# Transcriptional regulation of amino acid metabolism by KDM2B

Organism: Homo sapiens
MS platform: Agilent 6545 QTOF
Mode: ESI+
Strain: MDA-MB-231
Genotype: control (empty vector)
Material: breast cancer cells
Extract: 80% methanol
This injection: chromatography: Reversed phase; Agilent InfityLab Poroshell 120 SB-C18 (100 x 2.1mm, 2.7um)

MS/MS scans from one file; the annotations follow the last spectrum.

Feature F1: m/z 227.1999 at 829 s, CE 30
69.071,0.61 = C5H9+
83.086,0.51 = C6H11+
95.086,1.00 = C7H11+
109.101,0.87 = C8H13+
121.101,0.65 = C9H13+
135.117,0.55
149.132,0.73
151.149,0.81 = C11H19+ (loss of C3H8O2)
180.174,0.44
191.181,0.44 = C14H23+ (loss of 2 H2O)
Feature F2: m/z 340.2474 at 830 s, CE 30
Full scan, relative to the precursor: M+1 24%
57.071,0.46 = C4H9+
58.066,1.00
72.931,0.22
95.086,0.41 = C7H11+
109.101,0.29 = C8H13+
111.081,0.36 = C7H11O+
140.144,0.59
161.097,0.35 = C11H13O+
221.117,0.99
277.182,0.24
Feature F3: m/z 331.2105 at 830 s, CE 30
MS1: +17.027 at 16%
58.066,0.28
98.984,0.81
101.060,0.37 = C5H9O2+
111.044,1.00 = C6H7O2+
115.076,0.21 = C6H11O2+
129.055,0.47 = C6H9O3+
135.117,0.32 = C10H15+
140.144,0.22
143.070,0.32 = C7H11O3+
153.128,0.55 = C10H17O+
Feature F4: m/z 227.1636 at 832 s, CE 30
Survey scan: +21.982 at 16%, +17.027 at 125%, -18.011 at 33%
69.071,0.36 = C5H9+
93.071,0.38 = C7H9+
95.086,0.54 = C7H11+
107.086,0.38 = C8H11+
109.101,0.42 = C8H13+
121.102,0.36 = C9H13+
135.117,0.92 = C10H15+ (loss of C3H8O3)
149.133,1.00 = C11H17+ (loss of C2H6O3)
151.149,0.47
153.128,0.75 = C10H17O+ (loss of C3H6O2)
Feature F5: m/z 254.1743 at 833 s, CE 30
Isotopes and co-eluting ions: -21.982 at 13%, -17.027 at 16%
57.071,0.21 = C4H9+
73.040,0.14
83.086,0.07 = C6H11+
95.086,0.08 = C7H11+
107.049,1.00 = C7H7O+
109.101,0.07 = C8H13+
121.102,0.07 = C9H13+
149.059,0.76
161.096,0.23 = C11H13O+ (loss of C3H11NO2)
181.087,0.52 = C10H13O3+ (loss of C4H11N)
Feature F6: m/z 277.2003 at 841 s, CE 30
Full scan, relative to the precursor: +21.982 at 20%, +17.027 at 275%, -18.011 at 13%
171.139,1.00 = C10H19O2+
172.141,0.05
Feature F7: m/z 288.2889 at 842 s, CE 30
57.071,0.03 = C4H9+
71.086,0.01 = C5H11+
88.076,0.03 = C4H10NO+
102.055,0.02
106.087,0.12 = C4H12NO2+
116.071,0.05
119.085,0.06
135.080,0.02
271.189,0.01
288.289,1.00 = C17H38NO2+ (precursor)
Feature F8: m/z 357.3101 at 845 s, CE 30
240.233,1.00 = C15H30NO+
241.236,0.11
Feature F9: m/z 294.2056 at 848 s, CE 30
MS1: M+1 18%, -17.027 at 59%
57.071,0.05 = C4H9+
165.054,0.14 = C9H9O3+
193.124,0.06 = C12H17O2+
221.117,1.00 = C13H17O3+ (loss of C4H11N)
222.121,0.06
277.182,0.11
Feature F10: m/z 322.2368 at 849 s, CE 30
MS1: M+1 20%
58.066,0.87 = C3H8N+
97.103,0.86
109.101,1.00 = C8H13+
112.964,0.76
123.082,0.94 = C8H11O+
Feature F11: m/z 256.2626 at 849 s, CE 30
57.071,0.09 = C4H9+
58.066,1.00
69.071,0.06 = C5H9+
73.041,0.08
81.071,0.08 = C6H9+
83.086,0.07 = C6H11+
95.086,0.07 = C7H11+
109.101,0.06 = C8H13+
161.097,0.06
256.264,0.29 = C16H34NO+ (precursor)
Feature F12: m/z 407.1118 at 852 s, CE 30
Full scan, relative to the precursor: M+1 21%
229.049,0.05
333.075,0.21
361.106,0.09
371.090,0.15
389.104,1.00 = C23H17O6+ (loss of H2O)
390.104,0.18

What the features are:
F1 (227.1999): C14H27O2+; most likely C14H26O2 as [M+H]+. No structure assigned.
F2 (340.2474): Composition C19H34NO4+; not identified further.
F3 (331.2105): C17H31O6+; most likely C17H30O6 as [M+H]+. No structure assigned. Likely class: Fatty Acyls.
F4 (227.1636): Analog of Methyl jasmonate (CCC=CCC1C(=O)CCC1CC(=O)OC); mass difference +2.0157, +H2. 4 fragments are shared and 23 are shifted. Ion C13H23O3+, neutral C13H22O3. The scaffold is a hypothesis.
F5 (254.1743): C14H24NO3+; most likely C14H20O3 as [M+NH4]+. No structure assigned.
Possible structures for C14H20O3 [M+NH4]+ (probability): methyl 3-[4-[(2-methylpropan-2-yl)oxy]phenyl]propanoate, COC(=O)CCc1ccc(OC(C)(C)C)cc1 (29%); none of these (71%)
F6 (277.2003): C14H29O5+; most likely C14H28O5 as [M+H]+. No structure assigned. Likely class: Fatty Acyls.
Possible structures for C14H28O5 [M+H]+ (probability): 2-[2-(2-hydroxyethoxy)ethoxy]ethyl octanoate, CCCCCCCC(=O)OCCOCCOCCO (46%); none of these (54%)
F7 (288.2889): Composition C17H38NO2+; not identified further.
F8 (357.3101): Composition C20H41N2O3+; not identified further.
Possible structures (probability): CCCCCCCCCCCC(=O)NCCC[N+](C)(C)CC(=O)OC as [M]+ (13%); CCCCCCCCCCCC(=O)NCCC[N+](C)(C)CCC(=O)[O-] as [M+H]+ (in silico) (3%); none of these (84%)
F9 (294.2056): C17H28NO3+; most likely C17H24O3 as [M+NH4]+. No structure assigned.
F10 (322.2368): Composition C19H32NO3+; not identified further.
Possible structures for C19H31NO3 [M+H]+ (probability): CC#CC(O)(C(=O)OC1CC(C)N(C)C(C)(C)C1)C1CCCC1 (37%); none of these (63%)
F11 (256.2626): Composition C16H34NO+; not identified further.
F12 (407.1118): C23H19O7+; most likely C23H18O7 as [M+H]+. No structure assigned. Likely class: Benzene and substituted derivatives.
Possible structures for C23H18O7 [M+H]+ (probability): O=C(O)CCC(=O)c1ccc(Oc2ccc(Oc3ccc(C(=O)O)cc3)cc2)cc1 (in silico) (19%); none of these (81%)
